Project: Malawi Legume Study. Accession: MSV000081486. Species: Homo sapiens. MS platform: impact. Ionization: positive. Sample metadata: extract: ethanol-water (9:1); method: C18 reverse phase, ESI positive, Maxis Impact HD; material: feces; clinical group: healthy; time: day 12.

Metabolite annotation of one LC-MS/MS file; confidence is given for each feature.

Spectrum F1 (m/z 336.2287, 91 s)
strong (>30%): 206.118 [C12H16NO2+] 336.229 [C18H30N3O3+ precursor]
medium (5-30%): 207.120
weak (<5%): 149.060 [C9H9O2+] 208.123
Call: Likely formula C18H29N3O3 ([M+H]+, ion C18H30N3O3+). Class: Phenols.
Structure candidates for C18H29N3O3 [M+H]+, most likely first: CC(=O)NCCCCNCCCNC(=O)CCc1ccc(O)cc1 (in silico) (22%); not listed (78%)

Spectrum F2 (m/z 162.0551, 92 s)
strong (>30%): 162.056 [C9H8NO2+ precursor]
medium (5-30%): 144.045 [C9H6NO+ loss of H2O]
weak (<5%): 79.003 89.039 [C7H5+ loss of C2H3NO2] 90.950 98.969 101.956 106.068 115.008 116.050 [C8H6N+ loss of CH2O2] 118.943 133.055 134.060 [C8H8NO+ loss of CO] 135.010 137.992 143.983 146.023 148.041 [C8H6NO2+ loss of CH2] 153.028
Call: The ion is C9H8NO2+. May be an in-source fragment.

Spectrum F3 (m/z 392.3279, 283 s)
strong (>30%): 374.319 [C23H40N3O+ loss of H2O] 392.327 [C23H42N3O2+ precursor]
medium (5-30%): 95.060 [C5H7N2+] 112.089 257.919 375.318 390.273
weak (<5%): 84.046 [C4H6NO+] 122.070 134.067 135.117 [C10H15+] 174.135 186.995 195.093 207.149 [C12H19N2O+] 215.049 225.161 [C12H21N2O2+] 235.168 280.864 291.114 295.233 309.948 322.922 333.168 337.210 347.033 348.056 348.272 350.190 352.232 360.967 364.264 371.179 372.293 373.230 389.234
Call: The ion is C23H42N3O2+.

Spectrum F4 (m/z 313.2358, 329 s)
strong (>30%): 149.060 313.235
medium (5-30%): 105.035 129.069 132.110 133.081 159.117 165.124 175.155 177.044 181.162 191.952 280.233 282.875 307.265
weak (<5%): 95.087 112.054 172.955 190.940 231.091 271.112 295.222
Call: No confident match or formula.

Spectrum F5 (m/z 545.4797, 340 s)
strong (>30%): 255.233 [C16H31O2+]
medium (5-30%): 139.114 [C9H15O+] 219.212 [C16H27+] 237.223 [C16H29O+] 256.237
weak (<5%): 153.131 181.160 [C12H21O+] 273.246 [C16H33O3+]
Call: The ion is C32H65O6+. Class: Fatty Acyls.

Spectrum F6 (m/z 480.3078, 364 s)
strong (>30%): 339.287 [C21H39O3+] 340.295 480.310 [C23H47NO7P+ precursor]
medium (5-30%): 89.869 104.104 105.071 [C8H9+] 118.076 120.016 129.104 155.011 [C3H8O5P+] 161.190 165.092 [C10H13O2+] 172.947 173.023 180.034 184.074 [C5H15NO4P+] 190.140 203.141 257.153 265.262 339.230 [C16H36O5P+] 341.303 [C21H41O3+] 355.267 357.222 393.244 [C19H38O6P+ loss of C4H9NO] 417.190 419.260 [C21H40O6P+ loss of C2H7NO] 433.230 444.244 449.195 450.788 460.285 462.297 [C23H45NO6P+ loss of H2O] 477.109 477.275 478.292
Call: The ion is C23H47NO7P+. Class: Glycerophospholipids.

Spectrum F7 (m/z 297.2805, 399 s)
strong (>30%): 95.087 [C7H11+] 97.104 [C7H13+] 139.112 [C9H15O+] 153.128 [C10H17O+] 261.261 [C19H33+ loss of 2 H2O] 279.273 [C19H35O+ loss of H2O] 280.271
medium (5-30%): 83.088 [C6H11+] 85.102 [C6H13+] 93.072 [C7H9+] 97.066 [C6H9O+] 109.104 111.118 [C8H15+] 115.076 [C6H11O2+] 121.098 125.097 [C8H13O+] 129.091 [C7H13O2+] 135.117 [C10H15+] 147.115 149.136 150.135 163.151 164.154 167.146 171.139 [C10H19O2+] 177.166 179.177 181.158 [C12H21O+] 185.158 205.193 208.229 213.186 [C13H25O2+ loss of C6H12] 223.210 [C15H27O+ loss of C4H10O] 237.228 279.243 297.280 [C19H37O2+ precursor]
Call: The ion is C19H37O2+.

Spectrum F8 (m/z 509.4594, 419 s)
strong (>30%): 237.222 [C16H29O+] 255.231 [C16H31O2+]
medium (5-30%): 81.069 [C6H9+] 97.101 [C7H13+] 113.133 [C8H17+] 142.026 143.106 [C8H15O2+] 147.119 [C11H15+] 149.133 [C11H17+] 163.151 [C12H19+] 219.211 [C16H27+] 220.216 238.229 243.224 256.234 257.242 369.361 473.436 [C32H57O2+ loss of 2 H2O] 491.440 507.336
weak (<5%): 121.103 [C9H13+] 143.075 172.145 237.140 340.314 474.430 475.438
Call: The ion is C32H61O4+.

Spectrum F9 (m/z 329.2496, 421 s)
strong (>30%): 329.250 [C22H33O2+ precursor]
medium (5-30%): 81.071 [C6H9+] 93.070 [C7H9+] 109.100 [C8H13+] 119.087 [C9H11+] 121.103 [C9H13+] 131.087 [C10H11+] 133.103 [C10H13+] 135.118 [C10H15+] 145.101 [C11H13+] 147.117 [C11H15+] 159.118 [C12H15+] 161.135 [C12H17+] 163.151 [C12H19+] 173.135 [C13H17+] 175.150 [C13H19+] 259.169 [C17H23O2+ loss of C5H10] 269.230 [C20H29+ loss of C2H4O2] 293.230 [C22H29+ loss of 2 H2O] 311.241 [C22H31O+ loss of H2O]
weak (<5%): 91.055 [C7H7+] 95.086 [C7H11+] 117.071 [C9H9+] 123.120 129.072 [C10H9+] 149.135 [C11H17+] 153.090 [C9H13O2+] 177.164 [C13H21+] 187.150 [C14H19+] 189.163 193.122 [C12H17O2+] 207.140 [C13H19O2+] 215.181 [C16H23+] 219.138 [C14H19O2+] 233.155 [C15H21O2+ loss of C7H12] 247.165
Call: The ion is C22H33O2+.

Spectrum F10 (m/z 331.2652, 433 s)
strong (>30%): 331.264 [C22H35O2+ precursor]
medium (5-30%): 95.087 [C7H11+] 105.071 [C8H9+] 109.102 [C8H13+] 133.101 [C10H13+] 145.100 149.061 [C9H9O2+] 149.135 [C11H17+] 175.148 [C13H19+] 189.165 [C14H21+] 203.183 207.138 [C13H19O2+] 247.173 [C16H23O2+ loss of C6H12] 249.187 [C16H25O2+ loss of C6H10] 261.190 289.220 [C19H29O2+ loss of C3H6]
weak (<5%): 81.070 [C6H9+] 113.095 [C7H13O+] 117.060 119.080 121.104 131.087 [C10H11+] 131.887 135.118 [C10H15+] 136.121 159.121 161.135 183.946 187.145 190.173 195.143 201.172 213.171 219.138 [C14H19O2+] 313.245 313.265
Call: The ion is C22H35O2+.
